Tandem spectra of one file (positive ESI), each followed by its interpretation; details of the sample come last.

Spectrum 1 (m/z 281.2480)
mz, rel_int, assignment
83.0910, 19, 
97.0653, 17, C6H9O+ (C12H24O lost)
97.1028, 57, C7H13+ (C11H20O2 lost)
105.0699, 18, C8H9+ (C10H24O2 lost)
107.0861, 29, C8H11+ (C10H22O2 lost)
109.0998, 17, C8H13+ (C10H20O2 lost)
111.1193, 33, 
119.0832, 21, 
122.1077, 17, 
133.0804, 18, 
133.1011, 21, C10H13+ (C8H20O2 lost)
134.1070, 17, 
135.1353, 17, 
149.1344, 19, C11H17+ (C7H16O2 lost)
151.1156, 32, 
155.1049, 18, C9H15O2+ (C9H18 lost)
162.1272, 23, 
179.1809, 19, C13H23+ (C5H10O2 lost)
185.1578, 24, 
187.1031, 17, 
203.1868, 24, 
217.1916, 17, 
221.1896, 23, C15H25O+ (C3H8O lost)
245.2278, 48, C18H29+ (2 H2O lost)
246.1867, 20, 
263.2375, 100, C18H31O+ (H2O lost)
264.2369, 24, 
265.2170, 17, C17H29O2+ (CH4 lost)
What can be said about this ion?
Composition C18H33O2+; not identified further. Estimated probability 1.00. Observed at 365 s.

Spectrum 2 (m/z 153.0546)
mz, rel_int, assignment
85.0594, 9, 
91.0307, 10, 
93.0346, 19, C6H5O+ (C2H4O2 lost)
93.0684, 12, 
95.0499, 10, C6H7O+ (C2H2O2 lost)
96.8652, 4, 
110.0378, 6, 
111.0456, 9, C6H7O2+ (C2H2O lost)
111.0815, 8, 
112.0449, 9, 
125.0584, 41, C7H9O2+ (CO lost)
126.0494, 9, 
133.9963, 6, 
135.0934, 8, 
153.0538, 100, C8H9O3+ precursor
Annotation?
Composition C8H9O3+; not identified further. Estimated probability 0.98. Observed at 146 s.
Ranked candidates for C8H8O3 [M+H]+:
0.04 2-acetyl-4-methylidenecyclopentane-1,3-dione, C=C1CC(=O)C(C(C)=O)C1=O
0.04 Vanillin, COc1cc(C=O)ccc1O
0.03 3-methoxy-6-oxocyclohexa-2,4-diene-1-carbaldehyde, COC1=CC(C=O)C(=O)C=C1
0.89 something else

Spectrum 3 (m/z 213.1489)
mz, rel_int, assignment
93.0675, 7, 
95.0864, 10, C7H11+ (C5H10O3 lost)
105.0333, 9, C7H5O+ (C5H16O2 lost)
107.0862, 9, C8H11+ (C4H10O3 lost)
109.1007, 19, C8H13+ (C4H8O3 lost)
123.1159, 13, C9H15+ (C3H6O3 lost)
125.0944, 7, C8H13O+ (C4H8O2 lost)
134.0656, 11, 
139.0749, 19, C8H11O2+ (C4H10O lost)
149.1027, 14, 
149.1350, 36, 
150.0574, 6, 
151.1474, 11, C11H19+ (CH2O3 lost)
153.0927, 9, C9H13O2+ (C3H8O lost)
167.1432, 20, C11H19O+ (CH2O2 lost)
177.1229, 6, 
184.0701, 9, 
195.1393, 100, C12H19O2+ (H2O lost)
196.1437, 20, 
213.1500, 25, C12H21O3+ precursor
Identity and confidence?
C12H21O3+; most likely C12H20O3 as [M+H]+. No structure assigned. Estimated probability 0.95. Observed at 293 s.

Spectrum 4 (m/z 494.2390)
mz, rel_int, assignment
104.1106, 16, 
107.0497, 95, C7H7O+
118.0920, 16, 
125.0928, 16, 
129.1039, 19, 
133.0655, 32, C9H9O+
149.0571, 23, 
165.0625, 20, 
177.0889, 40, 
178.0940, 16, 
191.1033, 16, 
193.0857, 19, C11H13O3+
195.0610, 16, 
195.0999, 16, C11H15O3+
207.0981, 17, 
210.0876, 19, 
237.0611, 19, C8H13O8+
237.0876, 20, 
253.1355, 28, 
267.0899, 22, 
267.1555, 25, 
283.1484, 46, C22H19+
295.1336, 18, 
297.1495, 100, C19H21O3+ (C6H15NO6 lost)
298.1499, 29, 
312.1143, 16, 
315.1578, 95, C19H23O4+ (C6H13NO5 lost)
373.1265, 18, 
Identity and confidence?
Composition C25H36NO9+; not identified further. Estimated probability 0.97. Observed at 195 s.

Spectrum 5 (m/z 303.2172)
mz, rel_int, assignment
89.0241, 36, C3H5O3+
145.0871, 100, C7H13O3+ (C9H18O2 lost)
146.0904, 7, 
201.1494, 12, C11H21O3+ (C5H10O2 lost)
219.1597, 5, C11H23O4+ (C5H8O lost)
303.2157, 7, C16H31O5+ precursor
What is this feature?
C16H31O5+; most likely C16H30O5 as [M+H]+. No structure assigned. Class: Fatty Acyls. Estimated probability 0.99. Observed at 403 s.
Ranked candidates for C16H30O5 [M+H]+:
0.50 dibutyl 2-butoxybutanedioate, CCCCOC(=O)CC(OCCCC)C(=O)OCCCC
0.15 bis(2-methylpropyl) 2-(2-methylpropoxy)butanedioate, CC(C)COC(=O)CC(OCC(C)C)C(=O)OCC(C)C
0.35 something else

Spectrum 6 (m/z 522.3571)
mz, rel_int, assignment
86.0597, 13, C4H8NO+
104.1069, 38, C5H14NO+
105.1128, 13, 
124.0763, 14, C7H10NO+
135.1087, 14, 
149.1294, 13, 
160.0748, 15, C10H10NO+
173.1191, 17, C9H17O3+
184.0738, 100, 
190.1308, 15, 
200.0603, 14, 
219.2067, 13, 
221.1156, 17, C13H17O3+
227.1299, 16, 
249.0604, 13, 
263.2360, 15, C18H31O+
289.1725, 14, 
315.2254, 20, 
364.2594, 14, C18H39NO4P+ (C8H14O3 lost)
367.1500, 14, 
412.2062, 18, 
463.2966, 13, 
482.3447, 14, 
504.2197, 13, 
505.3338, 17, C26H50O7P+ (NH3 lost)
507.9830, 16, 
520.3309, 29, 
522.3547, 72, C26H53NO7P+ precursor
Annotation?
Fragments are those of a lysophosphatidylcholine. Mass fits LPC 18:1, C26H52NO7P, as [M+H]+. Observed at 363 s.

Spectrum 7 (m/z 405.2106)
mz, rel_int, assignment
95.0839, 36, C7H11+
125.0986, 34, 
143.0866, 33, 
155.1072, 27, 
163.0386, 24, 
187.0919, 29, C13H12F+
189.1131, 26, 
199.0930, 38, C14H12F+
215.1362, 25, 
217.1043, 46, C14H14FO+ (C10H12N4 lost)
217.1473, 94, 
227.0835, 32, C18H11+ (C6H15FN4O lost)
227.1269, 73, C13H15N4+ (C11H11FO lost)
228.1290, 47, 
243.1208, 32, C16H16FO+ (C8H10N4 lost)
245.1383, 86, C13H17N4O+ (C11H9F lost)
260.1589, 31, C15H19FN3+ (C9H7NO lost)
272.0941, 28, 
297.1517, 38, C17H18FN4+ (C7H8O lost)
305.1617, 28, C20H21N2O+ (C4H5FN2 lost)
321.2108, 32, C20H25N4+ (C4HFO lost)
371.2473, 29, 
373.2243, 36, 
385.1689, 41, 
387.1989, 88, C24H24FN4+ (H2O lost)
388.2019, 100, 
389.1669, 30, 
403.2545, 37, 
Annotation?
Formula only (level 4): C24H25FN4O, [M+H]+. Observed at 234 s.

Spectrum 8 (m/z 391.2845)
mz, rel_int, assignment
97.1026, 13, C7H13+
125.0967, 10, C8H13O+
133.0990, 14, 
149.1003, 15, 
151.1132, 10, C10H15O+
159.1201, 17, 
167.1031, 10, 
173.1162, 10, C9H17O3+
175.1127, 12, C12H15O+
183.0988, 13, 
194.1640, 11, 
199.1463, 12, C15H19+ (C9H20O4 lost)
207.1373, 15, C13H19O2+ (C11H20O2 lost)
241.1603, 10, 
295.2483, 14, 
320.2486, 11, 
327.2557, 10, C19H35O4+ (C5H4 lost)
335.1751, 12, 
337.2009, 10, 
337.2535, 22, C24H33O+ (3 H2O lost)
353.2355, 20, 
355.2624, 100, C24H35O2+ (2 H2O lost)
356.2683, 20, 
364.1913, 10, 
373.2727, 50, C24H37O3+ (H2O lost)
373.3292, 10, 
374.2778, 21, 
391.2838, 71, C24H39O4+ precursor
Best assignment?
Composition C24H39O4+; not identified further. Class: Steroids and steroid derivatives. Estimated probability 0.98. Observed at 267 s.

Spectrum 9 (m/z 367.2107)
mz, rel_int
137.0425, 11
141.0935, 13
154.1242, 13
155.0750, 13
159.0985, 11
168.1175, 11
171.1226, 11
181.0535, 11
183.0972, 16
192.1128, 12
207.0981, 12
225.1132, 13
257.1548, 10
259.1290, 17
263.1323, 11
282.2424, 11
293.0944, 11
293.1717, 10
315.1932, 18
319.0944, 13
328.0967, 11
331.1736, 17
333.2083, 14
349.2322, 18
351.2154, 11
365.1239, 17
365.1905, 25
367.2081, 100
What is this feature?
Unknown. Observed at 192 s.

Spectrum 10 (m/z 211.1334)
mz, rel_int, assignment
94.0382, 28, 
95.0851, 55, C7H11+ (C5H8O3 lost)
105.0191, 33, 
105.0360, 41, 
113.1267, 26, 
121.0633, 32, C8H9O+ (C4H10O2 lost)
125.0589, 70, C7H9O2+ (C5H10O lost)
127.0754, 19, C7H11O2+ (C5H8O lost)
133.1016, 25, C10H13+ (C2H6O3 lost)
135.0794, 22, C9H11O+ (C3H8O2 lost)
137.0938, 15, 
143.1066, 22, C8H15O2+ (C4H4O lost)
149.0368, 22, 
149.0592, 100, C9H9O2+ (C3H10O lost)
150.0621, 25, 
153.0925, 15, C9H13O2+ (C3H6O lost)
155.0701, 41, C8H11O3+ (C4H8 lost)
165.1263, 59, C11H17O+ (CH2O2 lost)
166.1326, 22, 
167.0708, 16, C9H11O3+ (C3H8 lost)
167.1068, 17, C10H15O2+ (C2H4O lost)
192.1487, 25, 
193.0857, 21, 
193.1221, 49, C12H17O2+ (H2O lost)
195.0693, 21, 
195.1333, 9, 
211.1356, 58, 
Identity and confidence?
Composition C12H19O3+; not identified further. Estimated probability 0.95. Observed at 171 s.

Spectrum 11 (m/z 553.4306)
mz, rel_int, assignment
85.1007, 7, C6H13+
89.0606, 23, C4H9O2+
99.1304, 7, 
111.1235, 6, 
117.0947, 13, 
133.0869, 60, C6H13O3+
177.1114, 45, C8H17O4+
180.1331, 8, 
183.2117, 6, C13H27+
206.1422, 9, 
221.1384, 24, C10H21O5+
227.2358, 14, C15H31O+
239.1515, 14, C10H23O6+
254.1684, 8, 
265.1638, 9, C12H25O6+
271.2633, 22, C17H35O2+
272.2555, 10, 
283.1769, 17, C12H27O7+
309.1826, 9, 
315.2850, 14, 
316.2922, 8, 
328.2061, 7, 
341.2226, 8, 
357.1602, 6, 
371.2268, 37, C16H35O9+ (C13H26 lost)
372.2273, 9, 
509.4085, 7, C27H57O8+ (C2H4O lost)
553.4338, 100, C29H61O9+ precursor
Best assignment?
C29H61O9+; most likely C29H60O9 as [M+H]+. No structure assigned. Class: Organooxygen compounds. Estimated probability 0.92. Observed at 405 s.
Ranked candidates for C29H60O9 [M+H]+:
0.36 CCCCCCCCCCCCCOCCOCCOCCOCCOCCOCCOCCOCCO
0.05 CC(C)CCCCCCCCCCOCCOCCOCCOCCOCCOCCOCCOCCO
0.59 something else

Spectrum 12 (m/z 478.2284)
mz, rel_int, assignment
97.0286, 84, C5H5O2+
115.0387, 65, C5H7O3+
127.0388, 37, C6H7O3+
133.0486, 100, C5H9O4+
146.8908, 35, 
149.0579, 57, C9H9O2+
149.0969, 77, C10H13O+
157.0656, 35, C11H9O+
164.1087, 35, C10H14NO+
173.0517, 36, 
173.0979, 45, C12H13O+
191.1079, 35, C12H15O2+
197.1053, 37, 
217.1126, 35, 
221.0774, 36, 
233.1146, 48, C14H17O3+
237.0922, 47, C16H13O2+
263.1335, 49, 
265.0921, 41, C10H17O8+
275.1249, 36, 
295.1019, 90, C11H19O9+ (C10H17NO2 lost)
296.1067, 55, 
299.1571, 55, 
315.1239, 45, C18H19O5+ (C3H17NO6 lost)
329.1609, 47, C16H25O7+ (C5H11NO4 lost)
346.1874, 35, C16H28NO7+ (C5H8O4 lost)
407.1357, 35, 
476.2514, 55, 
Annotation?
Composition C21H36NO11+; not identified further. Estimated probability 0.92. Observed at 154 s.

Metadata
MS platform: maXis
Study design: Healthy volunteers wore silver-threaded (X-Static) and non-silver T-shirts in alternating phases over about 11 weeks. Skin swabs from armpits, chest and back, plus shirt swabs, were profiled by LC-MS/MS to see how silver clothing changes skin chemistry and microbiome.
Run type: blank
Method: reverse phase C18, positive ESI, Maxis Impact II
Title: Lululemon clothes study
Accession: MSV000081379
